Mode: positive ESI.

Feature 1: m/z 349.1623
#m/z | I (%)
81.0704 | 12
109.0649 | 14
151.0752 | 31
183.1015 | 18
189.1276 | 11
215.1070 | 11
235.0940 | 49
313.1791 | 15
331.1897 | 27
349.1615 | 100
The ion is C17H26NaO6+. This ion alone may not settle the call. Estimated probability 0.91. Elutes at 8.1 min.
Peak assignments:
  81.0704: C6H9+
  109.0649: C7H9O+
  151.0752: C9H11O2+
  183.1015: C10H15O3+
  189.1276: C13H17O+
  215.1070: C14H15O2+
  235.0940: C11H16NaO4+
  349.1615: precursor

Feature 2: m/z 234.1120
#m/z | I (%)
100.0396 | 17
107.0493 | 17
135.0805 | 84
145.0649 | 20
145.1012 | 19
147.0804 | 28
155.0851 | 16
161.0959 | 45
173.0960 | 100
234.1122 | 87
Ion C13H16NO3+, likely [M+H]+ of C13H15NO3; structure open. Class: Phenol ethers. Estimated probability 0.97. Elutes at 8.0 min.
Peak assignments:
  100.0396: C4H6NO2+
  107.0493: C7H7O+
  135.0805: C9H11O+
  145.0649: C10H9O+
  145.1012: C11H13+
  147.0804: C10H11O+
  155.0851: C12H11+
  161.0959: C11H13O+
  173.0960: C12H13O+
  234.1122: precursor

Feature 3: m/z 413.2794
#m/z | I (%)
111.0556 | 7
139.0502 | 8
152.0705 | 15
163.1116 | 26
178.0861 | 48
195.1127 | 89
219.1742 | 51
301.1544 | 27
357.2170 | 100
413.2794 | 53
Ion C25H37N2O3+, likely [M+H]+ of C25H36N2O3; structure open. Estimated probability 0.96. Elutes at 8.0 min.
Peak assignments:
  111.0556: C5H7N2O+
  139.0502: C6H7N2O2+
  152.0705: C8H10NO2+
  163.1116: C11H15O+
  178.0861: C10H12NO2+
  195.1127: C10H15N2O2+
  219.1742: C15H23O+
  301.1544: C17H21N2O3+
  357.2170: C21H29N2O3+
  413.2794: precursor

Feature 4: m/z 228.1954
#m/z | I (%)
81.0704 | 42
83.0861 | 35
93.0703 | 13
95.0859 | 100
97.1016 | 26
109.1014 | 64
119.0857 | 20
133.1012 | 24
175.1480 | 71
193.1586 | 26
The ion is C13H26NO2+. Class: Fatty Acyls. Estimated probability 1.00. Elutes at 8.0 min.
Peak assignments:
  81.0704: C6H9+
  83.0861: C6H11+
  93.0703: C7H9+
  95.0859: C7H11+
  97.1016: C7H13+
  109.1014: C8H13+
  119.0857: C9H11+
  133.1012: C10H13+
  175.1480: C13H19+
  193.1586: C13H21O+

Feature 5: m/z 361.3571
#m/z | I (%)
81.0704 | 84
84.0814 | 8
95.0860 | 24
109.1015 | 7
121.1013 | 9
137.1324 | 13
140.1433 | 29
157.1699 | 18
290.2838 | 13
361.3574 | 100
Ion C24H45N2+, likely [M+H]+ of C24H44N2; structure open. Estimated probability 0.97. Elutes at 8.4 min.
Peak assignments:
  81.0704: C6H9+
  84.0814: C5H10N+
  95.0860: C7H11+
  109.1015: C8H13+
  121.1013: C9H13+
  137.1324: C10H17+
  140.1433: C9H18N+
  157.1699: C9H21N2+
  361.3574: precursor
Structure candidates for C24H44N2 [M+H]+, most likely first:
  CC(C)=CCCC(C)=CCCC(C)=CCN(CC=C(C)C)CCCCN (in silico), p=0.21
  none of these, p=0.79

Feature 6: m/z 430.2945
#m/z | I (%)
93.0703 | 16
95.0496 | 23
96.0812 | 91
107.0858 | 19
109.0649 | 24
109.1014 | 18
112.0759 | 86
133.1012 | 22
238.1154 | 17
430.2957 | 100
The ion is C26H40NO4+. Estimated probability 1.00. Elutes at 8.2 min.
Peak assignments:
  93.0703: C7H9+
  95.0496: C6H7O+
  96.0812: C6H10N+
  107.0858: C8H11+
  109.0649: C7H9O+
  109.1014: C8H13+
  112.0759: C6H10NO+
  133.1012: C10H13+
  430.2957: precursor

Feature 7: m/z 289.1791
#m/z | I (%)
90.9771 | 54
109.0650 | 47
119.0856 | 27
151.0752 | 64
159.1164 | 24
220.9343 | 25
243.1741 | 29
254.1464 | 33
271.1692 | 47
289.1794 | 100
The ion is C18H25O3+. Estimated probability 1.00. Elutes at 8.0 min.
Peak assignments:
  109.0650: C7H9O+
  119.0856: C9H11+
  151.0752: C9H11O2+
  159.1164: C12H15+
  243.1741: C17H23O+
  271.1692: C18H23O2+
  289.1794: precursor

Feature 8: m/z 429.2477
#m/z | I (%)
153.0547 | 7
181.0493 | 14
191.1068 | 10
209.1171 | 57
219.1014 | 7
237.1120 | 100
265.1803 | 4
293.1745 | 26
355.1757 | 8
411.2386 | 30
The ion is C22H37O8+. Estimated probability 0.98. Elutes at 8.1 min.
Peak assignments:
  153.0547: C8H9O3+
  181.0493: C9H9O4+
  191.1068: C12H15O2+
  209.1171: C12H17O3+
  219.1014: C13H15O3+
  237.1120: C13H17O4+
  265.1803: C16H25O3+
  293.1745: C17H25O4+
  355.1757: C18H27O7+
  411.2386: C22H35O7+

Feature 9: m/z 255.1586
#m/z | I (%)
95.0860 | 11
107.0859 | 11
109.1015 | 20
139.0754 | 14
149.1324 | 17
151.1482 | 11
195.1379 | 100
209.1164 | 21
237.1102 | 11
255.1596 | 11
The ion is C14H23O4+. Estimated probability 0.99. Elutes at 8.4 min.
Peak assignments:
  95.0860: C7H11+
  107.0859: C8H11+
  109.1015: C8H13+
  139.0754: C8H11O2+
  149.1324: C11H17+
  151.1482: C11H19+
  195.1379: C12H19O2+
  255.1596: precursor

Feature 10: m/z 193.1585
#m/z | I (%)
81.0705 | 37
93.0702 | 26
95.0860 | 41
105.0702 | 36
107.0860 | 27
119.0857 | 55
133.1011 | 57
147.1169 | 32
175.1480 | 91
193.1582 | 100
The ion is C13H21O+. May be an in-source fragment. Estimated probability 1.00. Elutes at 8.1 min.
Peak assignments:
  81.0705: C6H9+
  93.0702: C7H9+
  95.0860: C7H11+
  105.0702: C8H9+
  107.0860: C8H11+
  119.0857: C9H11+
  133.1011: C10H13+
  147.1169: C11H15+
  175.1480: C13H19+
  193.1582: precursor

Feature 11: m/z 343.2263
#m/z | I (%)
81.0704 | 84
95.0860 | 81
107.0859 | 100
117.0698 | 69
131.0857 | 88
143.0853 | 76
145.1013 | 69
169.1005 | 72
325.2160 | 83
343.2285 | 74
The ion is C22H31O3+. Estimated probability 1.00. Elutes at 8.3 min.
Peak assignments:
  81.0704: C6H9+
  95.0860: C7H11+
  107.0859: C8H11+
  117.0698: C9H9+
  131.0857: C10H11+
  143.0853: C11H11+
  145.1013: C11H13+
  325.2160: C22H29O2+
  343.2285: precursor

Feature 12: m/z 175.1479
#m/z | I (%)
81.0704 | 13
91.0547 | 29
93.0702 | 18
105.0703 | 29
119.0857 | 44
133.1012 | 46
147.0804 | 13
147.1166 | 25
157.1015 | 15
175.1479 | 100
The ion is C13H19+. May be an in-source fragment. Estimated probability 0.99. Elutes at 8.2 min.
Peak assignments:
  81.0704: C6H9+
  91.0547: C7H7+
  93.0702: C7H9+
  105.0703: C8H9+
  119.0857: C9H11+
  133.1012: C10H13+
  147.1166: C11H15+
  175.1479: precursor

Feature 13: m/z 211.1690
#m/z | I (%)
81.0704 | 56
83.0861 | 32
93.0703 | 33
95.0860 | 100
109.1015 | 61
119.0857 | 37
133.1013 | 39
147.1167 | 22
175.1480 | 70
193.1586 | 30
The ion is C13H23O2+. Estimated probability 1.00. Elutes at 8.2 min.
Peak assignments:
  81.0704: C6H9+
  83.0861: C6H11+
  93.0703: C7H9+
  95.0860: C7H11+
  109.1015: C8H13+
  133.1013: C10H13+
  147.1167: C11H15+
  175.1480: C13H19+
  193.1586: C13H21O+

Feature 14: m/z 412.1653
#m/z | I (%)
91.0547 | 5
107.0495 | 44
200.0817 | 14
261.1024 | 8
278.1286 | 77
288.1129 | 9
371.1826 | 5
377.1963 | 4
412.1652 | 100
[M+H]+ of C25H21N3O3. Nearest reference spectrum Coelenteramide, O=C(Cc1ccc(O)cc1)Nc1ncc(-c2ccc(O)cc2)nc1Cc1ccccc1; the fit is partial, so an isomer is as likely. Class: Benzenoids > Benzene and substituted derivatives. Elutes at 7.9 min.
Peak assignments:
  91.0547: C7H7+
  107.0495: C7H7O+
  200.0817: C11H10N3O+
  261.1024: C17H13N2O+
  278.1286: C17H16N3O+
  288.1129: C18H14N3O+
  412.1652: precursor

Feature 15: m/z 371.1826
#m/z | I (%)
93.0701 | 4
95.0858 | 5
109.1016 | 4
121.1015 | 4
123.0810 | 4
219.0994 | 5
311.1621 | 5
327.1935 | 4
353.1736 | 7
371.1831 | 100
Ion C20H28NaO5+, likely [M+Na]+ of C20H28O5; structure open. Estimated probability 0.99. Elutes at 8.3 min.
Peak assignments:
  93.0701: C7H9+
  95.0858: C7H11+
  109.1016: C8H13+
  121.1015: C9H13+
  123.0810: C8H11O+
  219.0994: C11H16NaO3+
  311.1621: C18H24NaO3+
  327.1935: C19H28NaO3+
  353.1736: C20H26NaO4+
  371.1831: precursor

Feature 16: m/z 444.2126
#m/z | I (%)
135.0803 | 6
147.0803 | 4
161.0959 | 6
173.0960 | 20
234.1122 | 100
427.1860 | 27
The ion is C23H30N3O6+. Class: Benzene and substituted derivatives. Estimated probability 1.00. Elutes at 8.0 min.
Peak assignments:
  135.0803: C9H11O+
  147.0803: C10H11O+
  161.0959: C11H13O+
  173.0960: C12H13O+
  234.1122: C13H16NO3+
  427.1860: C23H27N2O6+

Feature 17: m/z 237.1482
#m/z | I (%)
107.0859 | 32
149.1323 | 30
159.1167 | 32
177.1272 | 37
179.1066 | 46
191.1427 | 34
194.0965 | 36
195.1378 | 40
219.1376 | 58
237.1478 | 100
Level 3: related to the [M+H-2H2O]+ ion of Dihydroartemisinin, CC1CCC2C(C)C(O)OC3OC4(C)CCC1C32OO4, with -C (-12.0000 Da). (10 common, 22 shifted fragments) Ion formula C14H21O3+. The scaffold is a hypothesis. Elutes at 8.2 min.
Peak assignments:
  107.0859: C8H11+
  149.1323: C11H17+
  159.1167: C12H15+
  177.1272: C12H17O+
  179.1066: C11H15O2+
  191.1427: C13H19O+
  219.1376: C14H19O2+
  237.1478: precursor

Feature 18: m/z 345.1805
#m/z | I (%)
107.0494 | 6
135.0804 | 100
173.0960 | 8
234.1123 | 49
The ion is C19H25N2O4+. Estimated probability 0.97. Elutes at 8.2 min.
Peak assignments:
  107.0494: C7H7O+
  135.0804: C9H11O+
  173.0960: C12H13O+
  234.1123: C13H16NO3+

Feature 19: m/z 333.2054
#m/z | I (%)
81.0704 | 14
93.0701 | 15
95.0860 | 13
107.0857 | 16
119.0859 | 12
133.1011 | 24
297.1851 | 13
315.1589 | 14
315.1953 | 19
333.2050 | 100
The ion is C20H29O4+. Estimated probability 1.00. Elutes at 8.3 min.
Peak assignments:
  81.0704: C6H9+
  93.0701: C7H9+
  95.0860: C7H11+
  107.0857: C8H11+
  119.0859: C9H11+
  133.1011: C10H13+
  297.1851: C20H25O2+
  315.1953: C20H27O3+
  333.2050: precursor

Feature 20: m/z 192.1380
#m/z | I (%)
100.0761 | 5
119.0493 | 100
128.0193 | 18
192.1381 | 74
The ion is C12H18NO+. Class: Benzene and substituted derivatives. Estimated probability 1.00. Elutes at 8.0 min.
Peak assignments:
  100.0761: C5H10NO+
  119.0493: C8H7O+
  192.1381: precursor

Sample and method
Source given for the study: environmental samples
Mass spectrometer: Q Exactive
Preparation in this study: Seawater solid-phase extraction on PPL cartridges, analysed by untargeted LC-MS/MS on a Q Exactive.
Material: coastal sea water DOM
Extract: PPL solid-phase extraction
Dataset: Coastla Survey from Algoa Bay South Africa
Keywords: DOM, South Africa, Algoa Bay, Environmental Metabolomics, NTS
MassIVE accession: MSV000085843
